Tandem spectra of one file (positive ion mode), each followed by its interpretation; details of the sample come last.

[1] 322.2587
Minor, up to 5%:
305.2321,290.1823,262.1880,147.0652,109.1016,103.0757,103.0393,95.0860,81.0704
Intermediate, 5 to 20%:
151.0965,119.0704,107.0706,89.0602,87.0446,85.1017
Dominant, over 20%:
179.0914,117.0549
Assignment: Likely formula C16H32O5 ([M+NH4]+, ion C16H36NO5+). Retention 11.2 min.
Annotated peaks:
  m/z 179.0914 C7H15O5+
  m/z 151.0965 C6H15O4+
  m/z 119.0704 C5H11O3+
  m/z 117.0549 C5H9O3+
  m/z 107.0706 C4H11O3+
  m/z 89.0602 C4H9O2+
  m/z 87.0446 C4H7O2+
  m/z 85.1017 C6H13+

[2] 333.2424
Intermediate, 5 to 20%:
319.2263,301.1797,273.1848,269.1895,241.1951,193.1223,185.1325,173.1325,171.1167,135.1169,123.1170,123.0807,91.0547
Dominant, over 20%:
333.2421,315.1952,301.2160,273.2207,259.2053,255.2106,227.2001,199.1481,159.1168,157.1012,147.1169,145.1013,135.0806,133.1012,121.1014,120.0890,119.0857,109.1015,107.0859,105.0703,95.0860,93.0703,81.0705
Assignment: The ion is C21H33O3+. Retention 11.2 min.
Annotated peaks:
  m/z 333.2421 C21H33O3+ (precursor)
  m/z 301.2160 C20H29O2+ (loss of CH4O)
  m/z 273.1848 C18H25O2+ (loss of C3H8O)
  m/z 259.2053 C18H27O+ (loss of C3H6O2)
  m/z 255.2106 C19H27+ (loss of C2H6O3)
  m/z 241.1951 C18H25+ (loss of C3H8O3)
  m/z 227.2001 C14H27O2+
  m/z 199.1481 C15H19+
  m/z 193.1223 C12H17O2+
  m/z 185.1325 C14H17+
  m/z 173.1325 C13H17+
  m/z 171.1167 C13H15+
  m/z 159.1168 C12H15+
  m/z 157.1012 C12H13+
  m/z 147.1169 C11H15+
  m/z 145.1013 C11H13+
  m/z 135.1169 C10H15+
  m/z 135.0806 C9H11O+
  m/z 133.1012 C10H13+
  m/z 123.1170 C9H15+
  m/z 123.0807 C8H11O+
  m/z 121.1014 C9H13+
  m/z 119.0857 C9H11+
  m/z 109.1015 C8H13+
  m/z 107.0859 C8H11+
  m/z 105.0703 C8H9+
  m/z 95.0860 C7H11+
  m/z 93.0703 C7H9+
  m/z 91.0547 C7H7+
  m/z 81.0705 C6H9+

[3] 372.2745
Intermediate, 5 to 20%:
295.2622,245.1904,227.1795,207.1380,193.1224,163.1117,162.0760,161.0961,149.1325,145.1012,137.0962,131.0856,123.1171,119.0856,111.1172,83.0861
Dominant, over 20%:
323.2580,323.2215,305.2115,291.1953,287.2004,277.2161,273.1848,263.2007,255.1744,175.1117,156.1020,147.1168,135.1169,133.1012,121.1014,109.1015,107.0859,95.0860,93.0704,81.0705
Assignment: The ion is C20H38NO5+. Retention 11.2 min.
Annotated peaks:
  m/z 323.2215 C19H31O4+ (loss of CH7NO)
  m/z 305.2115 C19H29O3+ (loss of CH9NO2)
  m/z 291.1953 C18H27O3+ (loss of C2H11NO2)
  m/z 287.2004 C19H27O2+ (loss of CH11NO3)
  m/z 277.2161 C18H29O2+ (loss of C2H9NO3)
  m/z 273.1848 C18H25O2+ (loss of C2H13NO3)
  m/z 263.2007 C17H27O2+
  m/z 255.1744 C18H23O+
  m/z 245.1904 C17H25O+
  m/z 227.1795 C17H23+
  m/z 193.1224 C12H17O2+
  m/z 175.1117 C12H15O+
  m/z 163.1117 C11H15O+
  m/z 162.0760 C6H12NO4+
  m/z 161.0961 C11H13O+
  m/z 156.1020 C8H14NO2+
  m/z 149.1325 C11H17+
  m/z 147.1168 C11H15+
  m/z 145.1012 C11H13+
  m/z 137.0962 C9H13O+
  m/z 135.1169 C10H15+
  m/z 133.1012 C10H13+
  m/z 131.0856 C10H11+
  m/z 123.1171 C9H15+
  m/z 121.1014 C9H13+
  m/z 119.0856 C9H11+
  m/z 111.1172 C8H15+
  m/z 109.1015 C8H13+
  m/z 107.0859 C8H11+
  m/z 95.0860 C7H11+
  m/z 93.0704 C7H9+
  m/z 83.0861 C6H11+
  m/z 81.0705 C6H9+

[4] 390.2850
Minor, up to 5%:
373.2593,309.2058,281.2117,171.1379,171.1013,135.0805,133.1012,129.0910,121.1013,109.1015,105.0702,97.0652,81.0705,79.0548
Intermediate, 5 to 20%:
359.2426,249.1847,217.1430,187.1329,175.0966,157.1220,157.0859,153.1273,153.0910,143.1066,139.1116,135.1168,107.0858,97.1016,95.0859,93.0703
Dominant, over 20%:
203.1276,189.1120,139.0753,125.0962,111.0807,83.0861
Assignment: The ion is C20H40NO6+. Retention 11.4 min.
Annotated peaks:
  m/z 359.2426 C19H35O6+ (loss of CH5N)
  m/z 281.2117 C17H29O3+
  m/z 217.1430 C11H21O4+
  m/z 203.1276 C10H19O4+
  m/z 189.1120 C9H17O4+
  m/z 187.1329 C10H19O3+
  m/z 175.0966 C8H15O4+
  m/z 171.1013 C9H15O3+
  m/z 157.1220 C9H17O2+
  m/z 157.0859 C8H13O3+
  m/z 153.1273 C10H17O+
  m/z 153.0910 C9H13O2+
  m/z 143.1066 C8H15O2+
  m/z 139.1116 C9H15O+
  m/z 139.0753 C8H11O2+
  m/z 135.1168 C10H15+
  m/z 135.0805 C9H11O+
  m/z 125.0962 C8H13O+
  m/z 121.1013 C9H13+
  m/z 111.0807 C7H11O+
  m/z 107.0858 C8H11+
  m/z 97.1016 C7H13+
  m/z 95.0859 C7H11+
  m/z 93.0703 C7H9+
  m/z 83.0861 C6H11+
  m/z 81.0705 C6H9+

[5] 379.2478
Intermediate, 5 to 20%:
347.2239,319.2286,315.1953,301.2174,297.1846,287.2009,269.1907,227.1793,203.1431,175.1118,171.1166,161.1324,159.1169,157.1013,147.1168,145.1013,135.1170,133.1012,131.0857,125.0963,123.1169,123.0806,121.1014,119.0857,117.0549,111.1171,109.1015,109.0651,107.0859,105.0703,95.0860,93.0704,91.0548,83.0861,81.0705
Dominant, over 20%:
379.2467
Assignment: The ion is C22H35O5+. Retention 11.3 min.
Annotated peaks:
  m/z 379.2467 C22H35O5+ (precursor)
  m/z 315.1953 C20H27O3+ (loss of C2H8O2)
  m/z 301.2174 C20H29O2+ (loss of C2H6O3)
  m/z 297.1846 C20H25O2+ (loss of C2H10O3)
  m/z 287.2009 C19H27O2+ (loss of C3H8O3)
  m/z 269.1907 C19H25O+
  m/z 227.1793 C17H23+
  m/z 203.1431 C14H19O+
  m/z 175.1118 C12H15O+
  m/z 171.1166 C13H15+
  m/z 161.1324 C12H17+
  m/z 159.1169 C12H15+
  m/z 157.1013 C12H13+
  m/z 147.1168 C11H15+
  m/z 145.1013 C11H13+
  m/z 135.1170 C10H15+
  m/z 133.1012 C10H13+
  m/z 131.0857 C10H11+
  m/z 125.0963 C8H13O+
  m/z 123.1169 C9H15+
  m/z 123.0806 C8H11O+
  m/z 121.1014 C9H13+
  m/z 119.0857 C9H11+
  m/z 117.0549 C5H9O3+
  m/z 111.1171 C8H15+
  m/z 109.1015 C8H13+
  m/z 109.0651 C7H9O+
  m/z 107.0859 C8H11+
  m/z 105.0703 C8H9+
  m/z 95.0860 C7H11+
  m/z 93.0704 C7H9+
  m/z 91.0548 C7H7+
  m/z 83.0861 C6H11+
  m/z 81.0705 C6H9+

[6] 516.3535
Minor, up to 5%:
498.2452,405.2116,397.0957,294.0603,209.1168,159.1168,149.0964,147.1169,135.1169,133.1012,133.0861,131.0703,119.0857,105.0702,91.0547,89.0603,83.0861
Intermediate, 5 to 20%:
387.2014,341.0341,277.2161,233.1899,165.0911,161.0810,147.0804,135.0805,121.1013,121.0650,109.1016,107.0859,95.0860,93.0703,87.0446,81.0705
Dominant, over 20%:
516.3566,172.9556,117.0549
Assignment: Likely formula C27H46O8 ([M+NH4]+, ion C27H50NO8+). Retention 11.4 min.
Annotated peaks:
  m/z 516.3566 C27H50NO8+ (precursor)
  m/z 387.2014 C19H31O8+
  m/z 277.2161 C18H29O2+
  m/z 233.1899 C16H25O+
  m/z 209.1168 C12H17O3+
  m/z 165.0911 C10H13O2+
  m/z 161.0810 C7H13O4+
  m/z 147.0804 C10H11O+
  m/z 135.0805 C9H11O+
  m/z 121.1013 C9H13+
  m/z 121.0650 C8H9O+
  m/z 119.0857 C9H11+
  m/z 117.0549 C5H9O3+
  m/z 109.1016 C8H13+
  m/z 107.0859 C8H11+
  m/z 95.0860 C7H11+
  m/z 93.0703 C7H9+
  m/z 87.0446 C4H7O2+
  m/z 81.0705 C6H9+

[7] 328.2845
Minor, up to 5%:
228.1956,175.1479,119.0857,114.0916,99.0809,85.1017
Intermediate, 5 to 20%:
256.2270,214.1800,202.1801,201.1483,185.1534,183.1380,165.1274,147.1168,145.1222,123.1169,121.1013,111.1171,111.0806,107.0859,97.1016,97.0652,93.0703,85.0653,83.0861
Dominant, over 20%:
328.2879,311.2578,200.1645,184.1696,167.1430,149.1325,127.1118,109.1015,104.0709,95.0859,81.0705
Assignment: The ion is C19H38NO3+. Retention 11.2 min.
Annotated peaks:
  m/z 328.2879 C19H38NO3+ (precursor)
  m/z 256.2270 C15H30NO2+ (loss of C4H8O)
  m/z 228.1956 C13H26NO2+
  m/z 214.1800 C12H24NO2+
  m/z 202.1801 C11H24NO2+
  m/z 201.1483 C11H21O3+
  m/z 200.1645 C11H22NO2+
  m/z 185.1534 C11H21O2+
  m/z 184.1696 C11H22NO+
  m/z 183.1380 C11H19O2+
  m/z 175.1479 C13H19+
  m/z 167.1430 C11H19O+
  m/z 165.1274 C11H17O+
  m/z 149.1325 C11H17+
  m/z 147.1168 C11H15+
  m/z 145.1222 C8H17O2+
  m/z 127.1118 C8H15O+
  m/z 123.1169 C9H15+
  m/z 121.1013 C9H13+
  m/z 119.0857 C9H11+
  m/z 111.1171 C8H15+
  m/z 111.0806 C7H11O+
  m/z 109.1015 C8H13+
  m/z 107.0859 C8H11+
  m/z 99.0809 C6H11O+
  m/z 97.1016 C7H13+
  m/z 97.0652 C6H9O+
  m/z 95.0859 C7H11+
  m/z 93.0703 C7H9+
  m/z 85.1017 C6H13+
  m/z 85.0653 C5H9O+
  m/z 83.0861 C6H11+
  m/z 81.0705 C6H9+

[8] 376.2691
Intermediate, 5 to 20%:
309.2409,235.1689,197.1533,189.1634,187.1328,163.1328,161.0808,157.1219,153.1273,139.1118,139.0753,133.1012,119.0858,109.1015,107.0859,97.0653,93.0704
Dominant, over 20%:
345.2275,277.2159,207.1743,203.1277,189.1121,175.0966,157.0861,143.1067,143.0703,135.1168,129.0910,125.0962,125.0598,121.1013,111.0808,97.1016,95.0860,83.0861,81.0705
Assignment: Likely formula C19H34O6 ([M+NH4]+, ion C19H38NO6+). Class: Fatty Acyls. Retention 11.2 min.
Annotated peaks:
  m/z 345.2275 C18H33O6+ (loss of CH5N)
  m/z 277.2159 C18H29O2+ (loss of CH9NO4)
  m/z 203.1277 C10H19O4+
  m/z 197.1533 C12H21O2+
  m/z 189.1634 C14H21+
  m/z 189.1121 C9H17O4+
  m/z 187.1328 C10H19O3+
  m/z 175.0966 C8H15O4+
  m/z 163.1328 C8H19O3+
  m/z 161.0808 C7H13O4+
  m/z 157.1219 C9H17O2+
  m/z 157.0861 C8H13O3+
  m/z 153.1273 C10H17O+
  m/z 143.1067 C8H15O2+
  m/z 143.0703 C7H11O3+
  m/z 139.1118 C9H15O+
  m/z 139.0753 C8H11O2+
  m/z 135.1168 C10H15+
  m/z 133.1012 C10H13+
  m/z 129.0910 C7H13O2+
  m/z 125.0962 C8H13O+
  m/z 125.0598 C7H9O2+
  m/z 121.1013 C9H13+
  m/z 119.0858 C9H11+
  m/z 111.0808 C7H11O+
  m/z 109.1015 C8H13+
  m/z 107.0859 C8H11+
  m/z 97.1016 C7H13+
  m/z 97.0653 C6H9O+
  m/z 95.0860 C7H11+
  m/z 93.0704 C7H9+
  m/z 83.0861 C6H11+
  m/z 81.0705 C6H9+

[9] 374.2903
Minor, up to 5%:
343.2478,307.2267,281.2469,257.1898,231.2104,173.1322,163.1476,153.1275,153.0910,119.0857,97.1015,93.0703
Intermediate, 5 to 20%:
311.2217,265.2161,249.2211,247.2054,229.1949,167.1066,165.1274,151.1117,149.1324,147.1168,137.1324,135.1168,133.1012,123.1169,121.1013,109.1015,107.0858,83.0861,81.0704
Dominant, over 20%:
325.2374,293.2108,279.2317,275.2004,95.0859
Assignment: Likely formula C20H36O5 ([M+NH4]+, ion C20H40NO5+). Retention 11.3 min.
Annotated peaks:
  m/z 343.2478 C19H35O5+ (loss of CH5N)
  m/z 325.2374 C19H33O4+ (loss of CH7NO)
  m/z 311.2217 C18H31O4+ (loss of C2H9NO)
  m/z 307.2267 C19H31O3+ (loss of CH9NO2)
  m/z 279.2317 C18H31O2+ (loss of C2H9NO3)
  m/z 275.2004 C18H27O2+ (loss of C2H13NO3)
  m/z 265.2161 C17H29O2+
  m/z 249.2211 C17H29O+
  m/z 247.2054 C17H27O+
  m/z 229.1949 C17H25+
  m/z 167.1066 C10H15O2+
  m/z 165.1274 C11H17O+
  m/z 151.1117 C10H15O+
  m/z 149.1324 C11H17+
  m/z 147.1168 C11H15+
  m/z 137.1324 C10H17+
  m/z 135.1168 C10H15+
  m/z 133.1012 C10H13+
  m/z 123.1169 C9H15+
  m/z 121.1013 C9H13+
  m/z 109.1015 C8H13+
  m/z 107.0858 C8H11+
  m/z 97.1015 C7H13+
  m/z 95.0859 C7H11+
  m/z 93.0703 C7H9+
  m/z 83.0861 C6H11+
  m/z 81.0704 C6H9+

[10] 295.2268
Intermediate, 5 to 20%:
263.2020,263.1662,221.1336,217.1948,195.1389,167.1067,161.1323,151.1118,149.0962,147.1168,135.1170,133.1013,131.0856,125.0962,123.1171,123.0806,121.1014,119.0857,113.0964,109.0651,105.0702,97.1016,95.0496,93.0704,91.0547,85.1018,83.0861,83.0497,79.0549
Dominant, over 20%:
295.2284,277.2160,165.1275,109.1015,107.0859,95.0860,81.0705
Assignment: The ion is C18H31O3+. Retention 11.3 min.
Annotated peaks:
  m/z 295.2284 C18H31O3+ (precursor)
  m/z 277.2160 C18H29O2+ (loss of H2O)
  m/z 263.2020 C17H27O2+ (loss of CH4O)
  m/z 217.1948 C16H25+ (loss of C2H6O3)
  m/z 195.1389 C12H19O2+
  m/z 167.1067 C10H15O2+
  m/z 165.1275 C11H17O+
  m/z 161.1323 C12H17+
  m/z 151.1118 C10H15O+
  m/z 149.0962 C10H13O+
  m/z 147.1168 C11H15+
  m/z 135.1170 C10H15+
  m/z 133.1013 C10H13+
  m/z 131.0856 C10H11+
  m/z 125.0962 C8H13O+
  m/z 123.1171 C9H15+
  m/z 123.0806 C8H11O+
  m/z 121.1014 C9H13+
  m/z 119.0857 C9H11+
  m/z 113.0964 C7H13O+
  m/z 109.1015 C8H13+
  m/z 109.0651 C7H9O+
  m/z 107.0859 C8H11+
  m/z 105.0702 C8H9+
  m/z 97.1016 C7H13+
  m/z 95.0860 C7H11+
  m/z 95.0496 C6H7O+
  m/z 93.0704 C7H9+
  m/z 91.0547 C7H7+
  m/z 85.1018 C6H13+
  m/z 83.0861 C6H11+
  m/z 83.0497 C5H7O+
  m/z 81.0705 C6H9+
  m/z 79.0549 C6H7+

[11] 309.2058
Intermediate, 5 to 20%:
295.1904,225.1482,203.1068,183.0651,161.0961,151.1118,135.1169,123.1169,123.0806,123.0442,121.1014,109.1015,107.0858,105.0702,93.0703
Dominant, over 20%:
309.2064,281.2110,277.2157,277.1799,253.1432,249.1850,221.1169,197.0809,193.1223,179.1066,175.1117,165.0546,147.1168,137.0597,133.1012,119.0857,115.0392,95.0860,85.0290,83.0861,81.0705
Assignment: The ion is C18H29O4+. Retention 11.2 min.
Annotated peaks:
  m/z 309.2064 C18H29O4+ (precursor)
  m/z 295.1904 C17H27O4+ (loss of CH2)
  m/z 281.2110 C17H29O3+ (loss of CO)
  m/z 277.1799 C17H25O3+ (loss of CH4O)
  m/z 253.1432 C14H21O4+ (loss of C4H8)
  m/z 249.1850 C16H25O2+ (loss of C2H4O2)
  m/z 225.1482 C13H21O3+ (loss of C5H8O)
  m/z 221.1169 C13H17O3+ (loss of C5H12O)
  m/z 197.0809 C10H13O4+
  m/z 193.1223 C12H17O2+
  m/z 183.0651 C9H11O4+
  m/z 179.1066 C11H15O2+
  m/z 175.1117 C12H15O+
  m/z 165.0546 C9H9O3+
  m/z 161.0961 C11H13O+
  m/z 151.1118 C10H15O+
  m/z 147.1168 C11H15+
  m/z 137.0597 C8H9O2+
  m/z 135.1169 C10H15+
  m/z 133.1012 C10H13+
  m/z 123.1169 C9H15+
  m/z 123.0806 C8H11O+
  m/z 123.0442 C7H7O2+
  m/z 121.1014 C9H13+
  m/z 119.0857 C9H11+
  m/z 115.0392 C5H7O3+
  m/z 109.1015 C8H13+
  m/z 107.0858 C8H11+
  m/z 105.0702 C8H9+
  m/z 95.0860 C7H11+
  m/z 93.0703 C7H9+
  m/z 85.0290 C4H5O2+
  m/z 83.0861 C6H11+
  m/z 81.0705 C6H9+

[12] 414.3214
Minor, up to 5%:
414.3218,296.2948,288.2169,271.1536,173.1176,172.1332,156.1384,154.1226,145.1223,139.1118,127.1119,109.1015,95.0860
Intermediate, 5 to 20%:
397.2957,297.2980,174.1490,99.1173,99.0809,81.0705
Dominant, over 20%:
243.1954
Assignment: The ion is C23H44NO5+. Retention 11.2 min.
Annotated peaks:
  m/z 414.3218 C23H44NO5+ (precursor)
  m/z 397.2957 C23H41O5+ (loss of NH3)
  m/z 243.1954 C14H27O3+
  m/z 174.1490 C9H20NO2+
  m/z 109.1015 C8H13+
  m/z 99.1173 C7H15+
  m/z 99.0809 C6H11O+
  m/z 81.0705 C6H9+

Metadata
Organism listed for the study: Microbiota
Instrument: Q Exactive
Method: Q Exactive
Material: coral reef dissolved organic matter
Project: 190325 TX CU18 MCSMAC MeOH H20 FA
Accession: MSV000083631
